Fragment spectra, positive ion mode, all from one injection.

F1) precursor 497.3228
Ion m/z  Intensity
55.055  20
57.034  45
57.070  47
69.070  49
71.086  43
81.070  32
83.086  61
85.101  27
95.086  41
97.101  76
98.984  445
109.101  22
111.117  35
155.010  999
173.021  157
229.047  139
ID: [M+H]+ of LPG O-18:1, C24H49O8P. Elutes at 333 s.
Fragment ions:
- m/z 57.034 C3H5O+
- m/z 57.070 C4H9+
- m/z 69.070 C5H9+
- m/z 71.086 C5H11+
- m/z 83.086 C6H11+
- m/z 95.086 C7H11+
- m/z 97.101 C7H13+
- m/z 98.984 H4O4P+
- m/z 155.010 C3H8O5P+
- m/z 173.021 C3H10O6P+
- m/z 229.047 C6H14O7P+

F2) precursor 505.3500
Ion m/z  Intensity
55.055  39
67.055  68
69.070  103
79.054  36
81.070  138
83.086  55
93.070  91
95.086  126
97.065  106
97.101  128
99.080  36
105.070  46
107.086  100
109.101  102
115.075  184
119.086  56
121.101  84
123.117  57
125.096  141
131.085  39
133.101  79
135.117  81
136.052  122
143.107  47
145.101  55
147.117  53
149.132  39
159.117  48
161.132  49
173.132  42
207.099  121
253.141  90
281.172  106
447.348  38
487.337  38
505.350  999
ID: The ion is C30H49O6+. Elutes at 335 s.
Fragment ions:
- m/z 55.055 C4H7+
- m/z 67.055 C5H7+
- m/z 69.070 C5H9+
- m/z 79.054 C6H7+
- m/z 81.070 C6H9+
- m/z 83.086 C6H11+
- m/z 93.070 C7H9+
- m/z 95.086 C7H11+
- m/z 97.065 C6H9O+
- m/z 97.101 C7H13+
- m/z 99.080 C6H11O+
- m/z 105.070 C8H9+
- m/z 107.086 C8H11+
- m/z 109.101 C8H13+
- m/z 115.075 C6H11O2+
- m/z 119.086 C9H11+
- m/z 123.117 C9H15+
- m/z 125.096 C8H13O+
- m/z 131.085 C10H11+
- m/z 133.101 C10H13+
- m/z 135.117 C10H15+
- m/z 136.052 C8H8O2+•
- m/z 143.107 C8H15O2+
- m/z 145.101 C11H13+
- m/z 147.117 C11H15+
- m/z 149.132 C11H17+
- m/z 159.117 C12H15+
- m/z 161.132 C12H17+
- m/z 173.132 C13H17+
- m/z 447.348 C28H47O4+ loss of C2H2O2
- m/z 505.350 C30H49O6+ (precursor)

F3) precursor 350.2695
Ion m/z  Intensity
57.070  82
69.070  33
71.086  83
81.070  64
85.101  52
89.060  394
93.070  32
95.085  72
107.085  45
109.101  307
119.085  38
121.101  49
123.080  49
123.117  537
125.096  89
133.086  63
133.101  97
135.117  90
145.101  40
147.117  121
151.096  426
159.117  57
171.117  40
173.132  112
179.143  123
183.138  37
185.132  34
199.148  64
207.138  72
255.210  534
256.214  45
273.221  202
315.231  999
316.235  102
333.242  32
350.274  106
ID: Likely formula C21H32O3 ([M+NH4]+, ion C21H36NO3+). Elutes at 336 s.
Candidates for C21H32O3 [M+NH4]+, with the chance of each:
- COC(=O)C1(C)CCCC2(C)C3CCC4(C(C)C)OC4C3=CCC12: 7%
- COC(=O)C1(C)CCCC2(C)C1CC=C1C=C(C(C)C)CCC12O: 5%
- other: 88%
Fragment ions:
- m/z 57.070 C4H9+
- m/z 71.086 C5H11+
- m/z 81.070 C6H9+
- m/z 85.101 C6H13+
- m/z 95.085 C7H11+
- m/z 107.085 C8H11+
- m/z 109.101 C8H13+
- m/z 123.080 C8H11O+
- m/z 123.117 C9H15+
- m/z 125.096 C8H13O+
- m/z 133.101 C10H13+
- m/z 135.117 C10H15+
- m/z 145.101 C11H13+
- m/z 147.117 C11H15+
- m/z 159.117 C12H15+
- m/z 173.132 C13H17+
- m/z 179.143 C12H19O+
- m/z 207.138 C13H19O2+
- m/z 255.210 C19H27+ loss of C2H9NO3
- m/z 273.221 C19H29O+ loss of C2H7NO2
- m/z 315.231 C21H31O2+ loss of H2O + NH3

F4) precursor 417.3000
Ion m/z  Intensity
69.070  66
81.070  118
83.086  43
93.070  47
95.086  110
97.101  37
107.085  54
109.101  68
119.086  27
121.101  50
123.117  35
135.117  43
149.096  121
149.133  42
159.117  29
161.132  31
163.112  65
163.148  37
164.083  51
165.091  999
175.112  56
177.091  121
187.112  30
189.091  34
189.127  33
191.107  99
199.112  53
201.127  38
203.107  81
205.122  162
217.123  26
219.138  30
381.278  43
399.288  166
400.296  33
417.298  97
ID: The ion is C26H41O4+. Likely class: Prenol lipids. Elutes at 336 s.
Fragment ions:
- m/z 69.070 C5H9+
- m/z 81.070 C6H9+
- m/z 83.086 C6H11+
- m/z 93.070 C7H9+
- m/z 95.086 C7H11+
- m/z 107.085 C8H11+
- m/z 109.101 C8H13+
- m/z 135.117 C10H15+
- m/z 149.096 C10H13O+
- m/z 149.133 C11H17+
- m/z 163.112 C11H15O+
- m/z 165.091 C10H13O2+
- m/z 175.112 C12H15O+
- m/z 177.091 C11H13O2+
- m/z 191.107 C12H15O2+
- m/z 199.112 C14H15O+
- m/z 203.107 C13H15O2+
- m/z 205.122 C13H17O2+
- m/z 381.278 C26H37O2+ loss of 2 H2O
- m/z 399.288 C26H39O3+ loss of H2O
- m/z 417.298 C26H41O4+ (precursor)

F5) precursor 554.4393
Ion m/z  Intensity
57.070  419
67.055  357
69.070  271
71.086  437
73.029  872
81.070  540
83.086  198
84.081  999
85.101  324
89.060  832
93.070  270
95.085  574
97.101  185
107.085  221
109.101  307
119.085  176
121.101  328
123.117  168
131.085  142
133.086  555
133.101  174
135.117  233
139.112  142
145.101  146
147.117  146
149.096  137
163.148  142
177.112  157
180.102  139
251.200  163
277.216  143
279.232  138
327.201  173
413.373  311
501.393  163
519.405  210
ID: The ion is C32H60NO6+. Elutes at 339 s.
Fragment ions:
- m/z 57.070 C4H9+
- m/z 67.055 C5H7+
- m/z 69.070 C5H9+
- m/z 71.086 C5H11+
- m/z 73.029 C3H5O2+
- m/z 81.070 C6H9+
- m/z 83.086 C6H11+
- m/z 85.101 C6H13+
- m/z 93.070 C7H9+
- m/z 95.085 C7H11+
- m/z 97.101 C7H13+
- m/z 107.085 C8H11+
- m/z 109.101 C8H13+
- m/z 119.085 C9H11+
- m/z 123.117 C9H15+
- m/z 131.085 C10H11+
- m/z 133.101 C10H13+
- m/z 135.117 C10H15+
- m/z 139.112 C9H15O+
- m/z 145.101 C11H13+
- m/z 147.117 C11H15+
- m/z 149.096 C10H13O+
- m/z 163.148 C12H19+
- m/z 180.102 C10H14NO2+
- m/z 251.200 C16H27O2+
- m/z 277.216 C18H29O2+
- m/z 279.232 C18H31O2+
- m/z 501.393 C32H53O4+ loss of 2 H2O + NH3
- m/z 519.405 C32H55O5+ loss of H2O + NH3

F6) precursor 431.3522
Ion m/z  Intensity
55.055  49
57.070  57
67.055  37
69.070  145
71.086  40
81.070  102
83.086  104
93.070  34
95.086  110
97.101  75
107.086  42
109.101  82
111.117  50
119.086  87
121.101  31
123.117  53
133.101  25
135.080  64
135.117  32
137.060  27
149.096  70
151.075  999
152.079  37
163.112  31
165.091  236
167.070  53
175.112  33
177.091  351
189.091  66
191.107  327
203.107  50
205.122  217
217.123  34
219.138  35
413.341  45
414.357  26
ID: Level 3: related to the [M+H]+ ion of Vitamin D3, C=C1CCC(O)CC1=CC=C1CCCC2(C)C1CCC2C(C)CCCC(C)C, with +CH2O2 (+46.0055 Da). 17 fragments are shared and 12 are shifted. So [M+H]+ of C28H46O3. The scaffold is a hypothesis. Elutes at 340 s.
Fragment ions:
- m/z 55.055 C4H7+
- m/z 57.070 C4H9+
- m/z 67.055 C5H7+
- m/z 69.070 C5H9+
- m/z 71.086 C5H11+
- m/z 81.070 C6H9+
- m/z 83.086 C6H11+
- m/z 93.070 C7H9+
- m/z 95.086 C7H11+
- m/z 97.101 C7H13+
- m/z 107.086 C8H11+
- m/z 109.101 C8H13+
- m/z 119.086 C9H11+
- m/z 123.117 C9H15+
- m/z 133.101 C10H13+
- m/z 135.117 C10H15+
- m/z 137.060 C8H9O2+
- m/z 151.075 C9H11O2+
- m/z 165.091 C10H13O2+
- m/z 177.091 C11H13O2+
- m/z 189.091 C12H13O2+
- m/z 191.107 C12H15O2+
- m/z 203.107 C13H15O2+
- m/z 205.122 C13H17O2+
- m/z 217.123 C14H17O2+
- m/z 219.138 C14H19O2+

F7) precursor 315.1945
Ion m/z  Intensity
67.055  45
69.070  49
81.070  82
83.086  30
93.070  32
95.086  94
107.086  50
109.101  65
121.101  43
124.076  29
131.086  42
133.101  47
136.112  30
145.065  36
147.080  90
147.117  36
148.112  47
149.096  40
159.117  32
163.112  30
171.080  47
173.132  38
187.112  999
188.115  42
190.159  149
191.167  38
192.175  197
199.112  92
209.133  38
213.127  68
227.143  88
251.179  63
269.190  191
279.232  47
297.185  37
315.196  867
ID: Tentative: 1,4a-dimethyl-9-oxo-7-propan-2-yl-3,4,10,10a-tetrahydro-2H-phenanthrene-1-carboxylic acid (C20H26O3, [M+H]+), CC(C)c1ccc2c(c1)C(=O)CC1C(C)(C(=O)O)CCCC21C, or a close isomer. (Prenol lipids). Elutes at 341 s.
Fragment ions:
- m/z 131.086 C10H11+
- m/z 145.065 C10H9O+
- m/z 147.080 C10H11O+
- m/z 171.080 C12H11O+
- m/z 173.132 C13H17+
- m/z 187.112 C13H15O+
- m/z 199.112 C14H15O+
- m/z 209.133 C16H17+
- m/z 213.127 C15H17O+
- m/z 227.143 C16H19O+ loss of C4H8O2
- m/z 251.179 C19H23+ loss of CH2O2 + H2O
- m/z 269.190 C19H25O+ loss of CH2O2
- m/z 315.196 C20H27O3+ (precursor)

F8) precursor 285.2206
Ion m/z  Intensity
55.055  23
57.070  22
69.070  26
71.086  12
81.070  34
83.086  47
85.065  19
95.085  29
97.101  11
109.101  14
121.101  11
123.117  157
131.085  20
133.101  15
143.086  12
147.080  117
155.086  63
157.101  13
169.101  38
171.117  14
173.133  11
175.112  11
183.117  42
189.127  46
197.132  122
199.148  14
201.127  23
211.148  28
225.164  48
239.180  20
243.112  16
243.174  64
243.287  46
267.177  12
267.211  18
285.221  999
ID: The ion is C20H29O+. Likely class: Prenol lipids. Elutes at 341 s.
Fragment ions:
- m/z 55.055 C4H7+
- m/z 57.070 C4H9+
- m/z 69.070 C5H9+
- m/z 71.086 C5H11+
- m/z 81.070 C6H9+
- m/z 83.086 C6H11+
- m/z 85.065 C5H9O+
- m/z 95.085 C7H11+
- m/z 97.101 C7H13+
- m/z 109.101 C8H13+
- m/z 123.117 C9H15+
- m/z 131.085 C10H11+
- m/z 133.101 C10H13+
- m/z 143.086 C11H11+
- m/z 147.080 C10H11O+
- m/z 155.086 C12H11+
- m/z 157.101 C12H13+
- m/z 169.101 C13H13+
- m/z 171.117 C13H15+
- m/z 173.133 C13H17+
- m/z 175.112 C12H15O+
- m/z 183.117 C14H15+
- m/z 189.127 C13H17O+ loss of C7H12
- m/z 197.132 C15H17+ loss of C5H12O
- m/z 199.148 C15H19+ loss of C5H10O
- m/z 201.127 C14H17O+ loss of C6H12
- m/z 211.148 C16H19+ loss of C4H10O
- m/z 225.164 C17H21+ loss of C3H8O
- m/z 239.180 C18H23+ loss of C2H6O
- m/z 243.174 C17H23O+ loss of C3H6
- m/z 267.211 C20H27+ loss of H2O
- m/z 285.221 C20H29O+ (precursor)

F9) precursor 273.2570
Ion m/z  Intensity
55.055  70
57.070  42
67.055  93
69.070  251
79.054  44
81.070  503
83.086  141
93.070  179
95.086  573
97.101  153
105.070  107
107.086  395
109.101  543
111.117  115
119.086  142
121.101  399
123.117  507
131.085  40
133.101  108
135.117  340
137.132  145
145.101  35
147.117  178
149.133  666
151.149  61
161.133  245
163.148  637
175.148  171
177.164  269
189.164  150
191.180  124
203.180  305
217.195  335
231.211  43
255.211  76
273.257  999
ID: The ion is C20H33+. Elutes at 345 s.
Fragment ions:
- m/z 55.055 C4H7+
- m/z 57.070 C4H9+
- m/z 67.055 C5H7+
- m/z 69.070 C5H9+
- m/z 79.054 C6H7+
- m/z 81.070 C6H9+
- m/z 83.086 C6H11+
- m/z 93.070 C7H9+
- m/z 95.086 C7H11+
- m/z 97.101 C7H13+
- m/z 105.070 C8H9+
- m/z 107.086 C8H11+
- m/z 109.101 C8H13+
- m/z 111.117 C8H15+
- m/z 119.086 C9H11+
- m/z 123.117 C9H15+
- m/z 131.085 C10H11+
- m/z 133.101 C10H13+
- m/z 135.117 C10H15+
- m/z 137.132 C10H17+
- m/z 145.101 C11H13+
- m/z 147.117 C11H15+
- m/z 149.133 C11H17+
- m/z 151.149 C11H19+
- m/z 161.133 C12H17+
- m/z 163.148 C12H19+
- m/z 175.148 C13H19+ loss of C7H14
- m/z 177.164 C13H21+ loss of C7H12
- m/z 189.164 C14H21+ loss of C6H12
- m/z 191.180 C14H23+ loss of C6H10
- m/z 203.180 C15H23+ loss of C5H10
- m/z 217.195 C16H25+ loss of C4H8
- m/z 231.211 C17H27+ loss of C3H6
- m/z 273.257 C20H33+ (precursor)

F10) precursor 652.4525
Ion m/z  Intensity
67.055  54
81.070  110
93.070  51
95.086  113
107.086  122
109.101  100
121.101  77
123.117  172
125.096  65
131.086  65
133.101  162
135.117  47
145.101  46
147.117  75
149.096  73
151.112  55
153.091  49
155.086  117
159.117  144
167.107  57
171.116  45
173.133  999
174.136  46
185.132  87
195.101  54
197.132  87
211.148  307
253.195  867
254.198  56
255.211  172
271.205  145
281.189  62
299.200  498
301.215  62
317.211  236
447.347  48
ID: Likely formula C40H58O6 ([M+NH4]+, ion C40H62NO6+). Elutes at 346 s.
Fragment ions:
- m/z 67.055 C5H7+
- m/z 81.070 C6H9+
- m/z 93.070 C7H9+
- m/z 95.086 C7H11+
- m/z 107.086 C8H11+
- m/z 109.101 C8H13+
- m/z 123.117 C9H15+
- m/z 125.096 C8H13O+
- m/z 131.086 C10H11+
- m/z 133.101 C10H13+
- m/z 135.117 C10H15+
- m/z 145.101 C11H13+
- m/z 147.117 C11H15+
- m/z 149.096 C10H13O+
- m/z 151.112 C10H15O+
- m/z 153.091 C9H13O2+
- m/z 155.086 C12H11+
- m/z 159.117 C12H15+
- m/z 167.107 C10H15O2+
- m/z 171.116 C13H15+
- m/z 173.133 C13H17+
- m/z 185.132 C14H17+
- m/z 195.101 C11H15O3+
- m/z 197.132 C15H17+
- m/z 211.148 C16H19+
- m/z 253.195 C19H25+
- m/z 255.211 C19H27+
- m/z 271.205 C19H27O+
- m/z 281.189 C20H25O+
- m/z 299.200 C20H27O2+
- m/z 301.215 C20H29O2+
- m/z 317.211 C20H29O3+
- m/z 447.347 C28H47O4+

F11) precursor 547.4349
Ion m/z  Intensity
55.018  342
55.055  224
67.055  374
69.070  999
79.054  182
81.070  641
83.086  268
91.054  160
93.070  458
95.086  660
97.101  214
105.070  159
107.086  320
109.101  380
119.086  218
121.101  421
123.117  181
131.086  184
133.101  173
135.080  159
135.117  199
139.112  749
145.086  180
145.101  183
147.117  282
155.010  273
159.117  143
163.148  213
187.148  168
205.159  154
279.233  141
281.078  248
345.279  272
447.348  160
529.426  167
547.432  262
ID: Precursor ion composition C34H59O5+; no structure assigned. Elutes at 348 s.
Fragment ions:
- m/z 55.018 C3H3O+
- m/z 55.055 C4H7+
- m/z 67.055 C5H7+
- m/z 69.070 C5H9+
- m/z 79.054 C6H7+
- m/z 81.070 C6H9+
- m/z 83.086 C6H11+
- m/z 91.054 C7H7+
- m/z 93.070 C7H9+
- m/z 95.086 C7H11+
- m/z 97.101 C7H13+
- m/z 105.070 C8H9+
- m/z 107.086 C8H11+
- m/z 109.101 C8H13+
- m/z 119.086 C9H11+
- m/z 123.117 C9H15+
- m/z 131.086 C10H11+
- m/z 133.101 C10H13+
- m/z 135.080 C9H11O+
- m/z 135.117 C10H15+
- m/z 139.112 C9H15O+
- m/z 145.086 C7H13O3+
- m/z 145.101 C11H13+
- m/z 147.117 C11H15+
- m/z 159.117 C12H15+
- m/z 163.148 C12H19+
- m/z 187.148 C14H19+
- m/z 205.159 C14H21O+
- m/z 279.233 C18H31O2+
- m/z 345.279 C23H37O2+
- m/z 447.348 C28H47O4+
- m/z 529.426 C34H57O4+ loss of H2O
- m/z 547.432 C34H59O5+ (precursor)

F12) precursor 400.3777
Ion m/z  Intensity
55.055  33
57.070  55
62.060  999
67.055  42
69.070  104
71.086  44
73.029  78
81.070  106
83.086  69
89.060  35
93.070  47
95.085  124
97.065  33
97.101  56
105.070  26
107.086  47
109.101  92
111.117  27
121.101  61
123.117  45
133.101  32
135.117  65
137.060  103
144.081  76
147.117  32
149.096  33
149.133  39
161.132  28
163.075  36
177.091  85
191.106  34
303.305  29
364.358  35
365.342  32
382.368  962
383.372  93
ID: Likely formula C24H49NO3 ([M+H]+, ion C24H50NO3+). Elutes at 348 s.
Candidates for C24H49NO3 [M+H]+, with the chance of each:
- O=C(CCCCCCCCCCCCCCCCCCCCCO)NCCO (in silico): 14%
- CCCCCCCCCCCCCCCCCCCC(O)CC(=O)NCCO (in silico): 5%
- CCCCCCC(O)CCCCCCCCCCCCCCC(=O)NCCO (in silico): 3%
- other: 78%
Fragment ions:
- m/z 57.070 C4H9+
- m/z 62.060 C2H8NO+
- m/z 67.055 C5H7+
- m/z 69.070 C5H9+
- m/z 71.086 C5H11+
- m/z 73.029 C3H5O2+
- m/z 81.070 C6H9+
- m/z 83.086 C6H11+
- m/z 93.070 C7H9+
- m/z 95.085 C7H11+
- m/z 97.101 C7H13+
- m/z 107.086 C8H11+
- m/z 109.101 C8H13+
- m/z 123.117 C9H15+
- m/z 135.117 C10H15+
- m/z 382.368 C24H48NO2+ loss of H2O

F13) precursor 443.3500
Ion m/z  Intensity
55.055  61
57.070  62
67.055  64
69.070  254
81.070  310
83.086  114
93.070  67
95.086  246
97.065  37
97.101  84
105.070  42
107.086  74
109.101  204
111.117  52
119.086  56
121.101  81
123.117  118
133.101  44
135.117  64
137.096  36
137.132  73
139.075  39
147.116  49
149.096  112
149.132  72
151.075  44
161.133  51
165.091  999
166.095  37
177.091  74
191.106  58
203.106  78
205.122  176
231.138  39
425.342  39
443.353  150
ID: The ion is C29H47O3+. Likely class: Prenol lipids. Elutes at 350 s.
Candidates, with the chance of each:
- 13'-carboxy-alpha-tocopherol, Cc1c(C)c2c(c(C)c1O)CCC(C)(CCCC(C)CCCC(C)CCCC(C)C(=O)O)O2 as [M+H-H2O]+: 17%
- CC(C)=CCCC(C)=CCCC(C)=CCCC(C)(O)CCc1c(C)c(O)c(C)c(C)c1O as [M+H]+: 6%
- CC(C=O)=CCCC(C)CCCC(C)CCCC1(C)CCc2c(C)c(O)c(C)c(C)c2O1 as [M+H]+ (in silico): 4%
- other: 73%
Fragment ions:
- m/z 55.055 C4H7+
- m/z 57.070 C4H9+
- m/z 67.055 C5H7+
- m/z 69.070 C5H9+
- m/z 81.070 C6H9+
- m/z 83.086 C6H11+
- m/z 93.070 C7H9+
- m/z 95.086 C7H11+
- m/z 97.101 C7H13+
- m/z 105.070 C8H9+
- m/z 107.086 C8H11+
- m/z 109.101 C8H13+
- m/z 111.117 C8H15+
- m/z 119.086 C9H11+
- m/z 123.117 C9H15+
- m/z 133.101 C10H13+
- m/z 135.117 C10H15+
- m/z 137.132 C10H17+
- m/z 147.116 C11H15+
- m/z 149.096 C10H13O+
- m/z 149.132 C11H17+
- m/z 151.075 C9H11O2+
- m/z 161.133 C12H17+
- m/z 165.091 C10H13O2+
- m/z 177.091 C11H13O2+
- m/z 191.106 C12H15O2+
- m/z 203.106 C13H15O2+
- m/z 205.122 C13H17O2+
- m/z 443.353 C29H47O3+ (precursor)

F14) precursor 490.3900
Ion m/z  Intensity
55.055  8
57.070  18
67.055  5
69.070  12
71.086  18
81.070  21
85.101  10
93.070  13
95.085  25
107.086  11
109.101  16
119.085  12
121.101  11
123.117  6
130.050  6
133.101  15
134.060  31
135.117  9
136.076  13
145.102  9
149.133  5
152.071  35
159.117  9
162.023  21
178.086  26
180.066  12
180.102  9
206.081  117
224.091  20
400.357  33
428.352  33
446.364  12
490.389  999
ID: The ion is C30H52NO4+. Elutes at 353 s.
Fragment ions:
- m/z 55.055 C4H7+
- m/z 57.070 C4H9+
- m/z 67.055 C5H7+
- m/z 69.070 C5H9+
- m/z 71.086 C5H11+
- m/z 81.070 C6H9+
- m/z 85.101 C6H13+
- m/z 93.070 C7H9+
- m/z 95.085 C7H11+
- m/z 107.086 C8H11+
- m/z 109.101 C8H13+
- m/z 119.085 C9H11+
- m/z 123.117 C9H15+
- m/z 130.050 C5H8NO3+
- m/z 133.101 C10H13+
- m/z 134.060 C8H8NO+
- m/z 135.117 C10H15+
- m/z 136.076 C8H10NO+
- m/z 145.102 C11H13+
- m/z 149.133 C11H17+
- m/z 152.071 C8H10NO2+
- m/z 159.117 C12H15+
- m/z 178.086 C10H12NO2+
- m/z 180.066 C9H10NO3+
- m/z 180.102 C10H14NO2+
- m/z 206.081 C11H12NO3+
- m/z 224.091 C11H14NO4+
- m/z 400.357 C27H46NO+ loss of C3H6O3
- m/z 428.352 C28H46NO2+ loss of C2H6O2
- m/z 446.364 C28H48NO3+ loss of C2H4O
- m/z 490.389 C30H52NO4+ (precursor)

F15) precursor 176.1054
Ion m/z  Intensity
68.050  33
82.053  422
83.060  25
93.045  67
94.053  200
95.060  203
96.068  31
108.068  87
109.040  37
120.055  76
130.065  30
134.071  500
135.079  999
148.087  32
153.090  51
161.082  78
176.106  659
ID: Not annotated. Elutes at 356 s.

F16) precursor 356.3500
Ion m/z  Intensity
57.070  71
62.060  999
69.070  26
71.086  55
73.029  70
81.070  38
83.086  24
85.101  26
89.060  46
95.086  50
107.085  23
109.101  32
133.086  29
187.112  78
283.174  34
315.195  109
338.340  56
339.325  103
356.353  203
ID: Level 3: NAE 20:0 | C22H45NO2 | [M+H]+. Elutes at 362 s.
Fragment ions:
- m/z 57.070 C4H9+
- m/z 62.060 C2H8NO+
- m/z 71.086 C5H11+
- m/z 73.029 C3H5O2+
- m/z 95.086 C7H11+
- m/z 338.340 C22H44NO+ loss of H2O
- m/z 339.325 C22H43O2+ loss of NH3
- m/z 356.353 C22H46NO2+ (precursor)

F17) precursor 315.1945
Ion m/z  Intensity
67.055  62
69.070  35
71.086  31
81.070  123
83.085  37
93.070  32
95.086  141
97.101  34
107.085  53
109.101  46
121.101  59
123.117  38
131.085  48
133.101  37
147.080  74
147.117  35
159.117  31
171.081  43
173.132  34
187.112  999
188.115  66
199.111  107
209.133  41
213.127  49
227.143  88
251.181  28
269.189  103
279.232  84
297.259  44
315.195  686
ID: Tentative: 1,4a-dimethyl-9-oxo-7-propan-2-yl-3,4,10,10a-tetrahydro-2H-phenanthrene-1-carboxylic acid (C20H26O3, [M+H]+), C1(=O)CC2C(C)(C(=O)O)CCCC2(C)c2ccc(C(C)C)cc21, or a close isomer. Elutes at 364 s.
Fragment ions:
- m/z 69.070 C5H9+
- m/z 81.070 C6H9+
- m/z 107.085 C8H11+
- m/z 109.101 C8H13+
- m/z 131.085 C10H11+
- m/z 133.101 C10H13+
- m/z 147.080 C10H11O+
- m/z 147.117 C11H15+
- m/z 159.117 C12H15+
- m/z 171.081 C12H11O+
- m/z 173.132 C13H17+
- m/z 187.112 C13H15O+
- m/z 199.111 C14H15O+
- m/z 209.133 C16H17+
- m/z 213.127 C15H17O+
- m/z 227.143 C16H19O+ loss of C4H8O2
- m/z 251.181 C19H23+ loss of CH2O2 + H2O
- m/z 269.189 C19H25O+ loss of CH2O2
- m/z 315.195 C20H27O3+ (precursor)

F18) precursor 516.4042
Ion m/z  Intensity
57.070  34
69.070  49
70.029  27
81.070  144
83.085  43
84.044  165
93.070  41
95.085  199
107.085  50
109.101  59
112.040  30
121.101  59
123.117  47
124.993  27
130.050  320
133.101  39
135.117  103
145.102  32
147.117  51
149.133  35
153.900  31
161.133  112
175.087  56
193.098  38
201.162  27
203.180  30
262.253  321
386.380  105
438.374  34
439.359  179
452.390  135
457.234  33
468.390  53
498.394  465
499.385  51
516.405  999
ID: The ion is C32H54NO4+. Elutes at 379 s.
Fragment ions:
- m/z 57.070 C4H9+
- m/z 69.070 C5H9+
- m/z 70.029 C3H4NO+
- m/z 81.070 C6H9+
- m/z 83.085 C6H11+
- m/z 84.044 C4H6NO+
- m/z 93.070 C7H9+
- m/z 95.085 C7H11+
- m/z 107.085 C8H11+
- m/z 109.101 C8H13+
- m/z 112.040 C5H6NO2+
- m/z 123.117 C9H15+
- m/z 130.050 C5H8NO3+
- m/z 133.101 C10H13+
- m/z 135.117 C10H15+
- m/z 145.102 C11H13+
- m/z 147.117 C11H15+
- m/z 149.133 C11H17+
- m/z 161.133 C12H17+
- m/z 203.180 C15H23+
- m/z 262.253 C18H32N+
- m/z 386.380 C27H48N+
- m/z 438.374 C30H48NO+ loss of C2H6O3
- m/z 439.359 C30H47O2+ loss of C2H7NO2
- m/z 452.390 C31H50NO+ loss of CH2O2 + H2O
- m/z 498.394 C32H52NO3+ loss of H2O
- m/z 516.405 C32H54NO4+ (precursor)

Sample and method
Species: Homo sapiens
Mass spectrometer: Q Exactive
Clinical group: healthy
Material: feces
Method: C18 positive ESI, Q Exactive
Extract: ethanol-water (9:1)
Dataset: Amerindians UrbanizationGradient
Tags: feces, urine, skin, urban
